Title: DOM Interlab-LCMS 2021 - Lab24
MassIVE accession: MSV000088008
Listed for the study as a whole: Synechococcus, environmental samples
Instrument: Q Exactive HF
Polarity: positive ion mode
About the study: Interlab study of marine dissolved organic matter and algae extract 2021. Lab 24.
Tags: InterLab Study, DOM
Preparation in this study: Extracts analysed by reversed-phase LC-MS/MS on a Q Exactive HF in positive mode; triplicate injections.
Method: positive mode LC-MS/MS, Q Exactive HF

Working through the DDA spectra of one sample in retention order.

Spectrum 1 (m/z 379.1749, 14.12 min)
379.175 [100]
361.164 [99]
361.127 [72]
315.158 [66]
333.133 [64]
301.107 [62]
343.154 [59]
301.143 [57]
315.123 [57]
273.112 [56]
C20H27O7+; most likely C20H26O7 as [M+H]+. No structure assigned. Estimated probability 0.94.
Annotated peaks: 379.175 precursor | 361.164 C20H25O6+ | 343.154 C20H23O5+ | 333.133 C18H21O6+ | 315.158 C19H23O4+ | 315.123 C18H19O5+ | 301.143 C18H21O4+ | 301.107 C17H17O5+ | 273.112 C16H17O4+

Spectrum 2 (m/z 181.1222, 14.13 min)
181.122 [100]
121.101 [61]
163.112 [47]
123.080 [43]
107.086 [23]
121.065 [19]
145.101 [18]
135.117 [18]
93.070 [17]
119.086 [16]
Ion formula C11H17O2+; adduct and structure open. Estimated probability 1.00.
Annotated peaks: 181.122 precursor | 163.112 C11H15O+ | 145.101 C11H13+ | 135.117 C10H15+ | 123.080 C8H11O+ | 121.101 C9H13+ | 121.065 C8H9O+ | 119.086 C9H11+ | 107.086 C8H11+ | 93.070 C7H9+

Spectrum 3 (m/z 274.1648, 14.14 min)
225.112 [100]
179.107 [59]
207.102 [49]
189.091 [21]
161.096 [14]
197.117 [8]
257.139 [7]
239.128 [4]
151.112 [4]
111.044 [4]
Ion formula C13H24NO5+; adduct and structure open. Estimated probability 1.00.
Annotated peaks: 257.139 C13H21O5+ | 239.128 C13H19O4+ | 225.112 C12H17O4+ | 207.102 C12H15O3+ | 197.117 C11H17O3+ | 189.091 C12H13O2+ | 179.107 C11H15O2+ | 161.096 C11H13O+

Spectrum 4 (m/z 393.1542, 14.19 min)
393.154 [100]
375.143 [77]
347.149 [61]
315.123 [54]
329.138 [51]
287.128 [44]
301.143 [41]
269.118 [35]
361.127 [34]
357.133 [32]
C20H25O8+; most likely C20H24O8 as [M+H]+. No structure assigned. Estimated probability 0.90.
Annotated peaks: 393.154 precursor | 375.143 C20H23O7+ | 357.133 C20H21O6+ | 347.149 C19H23O6+ | 329.138 C19H21O5+ | 315.123 C18H19O5+ | 301.143 C18H21O4+ | 287.128 C17H19O4+ | 269.118 C17H17O3+

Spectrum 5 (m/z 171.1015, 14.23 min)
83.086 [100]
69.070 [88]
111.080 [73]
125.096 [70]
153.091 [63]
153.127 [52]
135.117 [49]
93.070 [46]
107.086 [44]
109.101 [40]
Ion formula C9H15O3+; adduct and structure open. Estimated probability 1.00.
Annotated peaks: 153.091 C9H13O2+ | 125.096 C8H13O+ | 111.080 C7H11O+ | 109.101 C8H13+ | 107.086 C8H11+ | 93.070 C7H9+ | 83.086 C6H11+ | 69.070 C5H9+

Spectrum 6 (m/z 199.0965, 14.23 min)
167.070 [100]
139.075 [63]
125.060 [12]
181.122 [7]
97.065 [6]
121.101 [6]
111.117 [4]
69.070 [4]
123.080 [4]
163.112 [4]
Ion formula C10H15O4+; adduct and structure open. Estimated probability 1.00.
Annotated peaks: 167.070 C9H11O3+ | 139.075 C8H11O2+ | 125.060 C7H9O2+ | 121.101 C9H13+ | 111.117 C8H15+ | 97.065 C6H9O+

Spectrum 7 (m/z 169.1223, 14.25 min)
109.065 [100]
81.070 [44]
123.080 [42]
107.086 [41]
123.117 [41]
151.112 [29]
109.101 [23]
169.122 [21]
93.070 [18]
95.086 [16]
Ion formula C10H17O2+; adduct and structure open. Estimated probability 1.00.
Annotated peaks: 169.122 precursor | 151.112 C10H15O+ | 123.117 C9H15+ | 123.080 C8H11O+ | 109.101 C8H13+ | 109.065 C7H9O+ | 107.086 C8H11+ | 95.086 C7H11+ | 93.070 C7H9+ | 81.070 C6H9+

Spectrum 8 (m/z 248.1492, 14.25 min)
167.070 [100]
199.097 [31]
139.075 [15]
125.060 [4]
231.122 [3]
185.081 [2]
C11H22NO5+; most likely C11H18O5 as [M+NH4]+. No structure assigned. Estimated probability 0.96.
Annotated peaks: 199.097 C10H15O4+ | 167.070 C9H11O3+ | 139.075 C8H11O2+

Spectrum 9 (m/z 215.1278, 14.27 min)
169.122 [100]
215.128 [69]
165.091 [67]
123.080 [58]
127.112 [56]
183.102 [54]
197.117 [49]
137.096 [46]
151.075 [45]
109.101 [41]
Ion formula C11H19O4+; adduct and structure open. Estimated probability 1.00.
Annotated peaks: 215.128 precursor | 197.117 C11H17O3+ | 183.102 C10H15O3+ | 169.122 C10H17O2+ | 165.091 C10H13O2+ | 151.075 C9H11O2+ | 137.096 C9H13O+ | 127.112 C8H15O+ | 123.080 C8H11O+ | 109.101 C8H13+

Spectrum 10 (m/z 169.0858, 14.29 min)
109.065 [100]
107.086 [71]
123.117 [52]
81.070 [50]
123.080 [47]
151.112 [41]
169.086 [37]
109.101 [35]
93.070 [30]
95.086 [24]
Ion formula C9H13O3+; adduct and structure open. Estimated probability 0.99.
Annotated peaks: 169.086 precursor | 123.080 C8H11O+ | 109.065 C7H9O+ | 107.086 C8H11+ | 95.086 C7H11+ | 93.070 C7H9+ | 81.070 C6H9+

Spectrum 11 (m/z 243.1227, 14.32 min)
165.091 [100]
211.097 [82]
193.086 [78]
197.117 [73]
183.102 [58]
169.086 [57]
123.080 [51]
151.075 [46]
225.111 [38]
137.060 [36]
C12H19O5+; most likely C12H18O5 as [M+H]+. No structure assigned. Estimated probability 0.85.
Annotated peaks: 225.111 C12H17O4+ | 211.097 C11H15O4+ | 197.117 C11H17O3+ | 193.086 C11H13O3+ | 183.102 C10H15O3+ | 169.086 C9H13O3+ | 165.091 C10H13O2+ | 151.075 C9H11O2+ | 137.060 C8H9O2+ | 123.080 C8H11O+

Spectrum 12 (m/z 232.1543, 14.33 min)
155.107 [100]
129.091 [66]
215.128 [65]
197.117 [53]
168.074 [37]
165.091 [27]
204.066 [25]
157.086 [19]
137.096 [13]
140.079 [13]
Ion formula C11H22NO4+; adduct and structure open. Estimated probability 1.00.
Annotated peaks: 215.128 C11H19O4+ | 197.117 C11H17O3+ | 165.091 C10H13O2+ | 157.086 C8H13O3+ | 155.107 C9H15O2+ | 137.096 C9H13O+ | 129.091 C7H13O2+

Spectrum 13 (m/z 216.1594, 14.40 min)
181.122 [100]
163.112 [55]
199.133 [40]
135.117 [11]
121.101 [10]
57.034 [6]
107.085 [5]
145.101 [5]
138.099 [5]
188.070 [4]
C11H22NO3+; most likely C11H18O3 as [M+NH4]+. No structure assigned. Estimated probability 0.94.
Possible structures for C11H18O3 [M+NH4]+ (probability): 5-(6-oxoheptyl)oxolan-2-one, CC(=O)CCCCCC1CCC(=O)O1: 30% | undecane-2,5,10-trione, CC(=O)CCCCC(=O)CCC(C)=O: 12% | CC(=O)CCCCC1OC(=O)CC1C (in silico): 4% | none of these: 54%
Annotated peaks: 199.133 C11H19O3+ | 181.122 C11H17O2+ | 163.112 C11H15O+ | 145.101 C11H13+ | 135.117 C10H15+ | 121.101 C9H13+ | 107.085 C8H11+ | 57.034 C3H5O+

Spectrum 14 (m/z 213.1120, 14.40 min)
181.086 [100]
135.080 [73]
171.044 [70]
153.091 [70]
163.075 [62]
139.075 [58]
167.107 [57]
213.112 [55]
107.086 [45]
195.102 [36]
Ion formula C11H17O4+; adduct and structure open. Estimated probability 1.00.
Annotated peaks: 213.112 precursor | 195.102 C11H15O3+ | 181.086 C10H13O3+ | 167.107 C10H15O2+ | 163.075 C10H11O2+ | 153.091 C9H13O2+ | 139.075 C8H11O2+ | 135.080 C9H11O+ | 107.086 C8H11+

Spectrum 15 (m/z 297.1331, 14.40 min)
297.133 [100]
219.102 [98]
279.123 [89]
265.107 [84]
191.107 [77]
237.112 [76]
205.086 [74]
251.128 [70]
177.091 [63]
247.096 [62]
C15H21O6+; most likely C15H20O6 as [M+H]+. No structure assigned. Estimated probability 0.91.
Annotated peaks: 297.133 precursor | 279.123 C15H19O5+ | 265.107 C14H17O5+ | 251.128 C14H19O4+ | 247.096 C14H15O4+ | 237.112 C13H17O4+ | 219.102 C13H15O3+ | 205.086 C12H13O3+ | 191.107 C12H15O2+ | 177.091 C11H13O2+

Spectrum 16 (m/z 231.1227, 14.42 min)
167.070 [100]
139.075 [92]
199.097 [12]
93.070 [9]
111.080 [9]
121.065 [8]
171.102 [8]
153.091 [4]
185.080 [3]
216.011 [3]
C11H19O5+; most likely C11H18O5 as [M+H]+. No structure assigned. Estimated probability 0.99.
Possible structures for C11H18O5 [M+H]+ (probability): dimethyl 4-oxononanedioate, COC(=O)CCCCC(=O)CCC(=O)OC: 18% | none of these: 82%
Annotated peaks: 199.097 C10H15O4+ | 171.102 C9H15O3+ | 167.070 C9H11O3+ | 139.075 C8H11O2+ | 121.065 C8H9O+ | 111.080 C7H11O+ | 93.070 C7H9+

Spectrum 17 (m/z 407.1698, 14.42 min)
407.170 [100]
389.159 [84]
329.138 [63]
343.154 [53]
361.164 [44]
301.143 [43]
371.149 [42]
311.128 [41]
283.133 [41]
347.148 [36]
C21H27O8+; most likely C21H26O8 as [M+H]+. No structure assigned. Estimated probability 0.84.
Annotated peaks: 407.170 precursor | 389.159 C21H25O7+ | 371.149 C21H23O6+ | 361.164 C20H25O6+ | 343.154 C20H23O5+ | 329.138 C19H21O5+ | 311.128 C19H19O4+ | 301.143 C18H21O4+ | 283.133 C18H19O3+

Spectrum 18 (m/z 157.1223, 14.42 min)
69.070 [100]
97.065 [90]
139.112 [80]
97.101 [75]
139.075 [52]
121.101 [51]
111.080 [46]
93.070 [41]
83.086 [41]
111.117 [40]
C9H17O2+; most likely C9H16O2 as [M+H]+. No structure assigned. Estimated probability 0.97.
Annotated peaks: 139.112 C9H15O+ | 121.101 C9H13+ | 111.117 C8H15+ | 111.080 C7H11O+ | 97.101 C7H13+ | 97.065 C6H9O+ | 93.070 C7H9+ | 83.086 C6H11+ | 69.070 C5H9+

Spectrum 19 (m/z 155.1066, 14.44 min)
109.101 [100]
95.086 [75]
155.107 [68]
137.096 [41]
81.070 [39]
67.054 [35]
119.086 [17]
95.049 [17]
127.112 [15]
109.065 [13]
C9H15O2+; most likely C9H14O2 as [M+H]+. No structure assigned. Estimated probability 0.82.
Possible structures for C9H14O2 [M+H]+ (probability): 5-pent-1-enyloxolan-2-one, CCCC=CC1CCC(=O)O1: 18% | none of these: 82%
Annotated peaks: 155.107 precursor | 137.096 C9H13O+ | 127.112 C8H15O+ | 119.086 C9H11+ | 109.101 C8H13+ | 109.065 C7H9O+ | 95.086 C7H11+ | 95.049 C6H7O+ | 81.070 C6H9+ | 67.054 C5H7+

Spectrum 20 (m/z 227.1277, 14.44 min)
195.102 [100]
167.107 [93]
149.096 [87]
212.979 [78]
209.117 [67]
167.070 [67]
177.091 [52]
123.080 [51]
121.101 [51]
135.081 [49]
C12H19O4+; most likely C12H18O4 as [M+H]+. No structure assigned. Estimated probability 0.75.
Annotated peaks: 209.117 C12H17O3+ | 195.102 C11H15O3+ | 177.091 C11H13O2+ | 167.107 C10H15O2+ | 167.070 C9H11O3+ | 149.096 C10H13O+ | 135.081 C9H11O+ | 123.080 C8H11O+ | 121.101 C9H13+
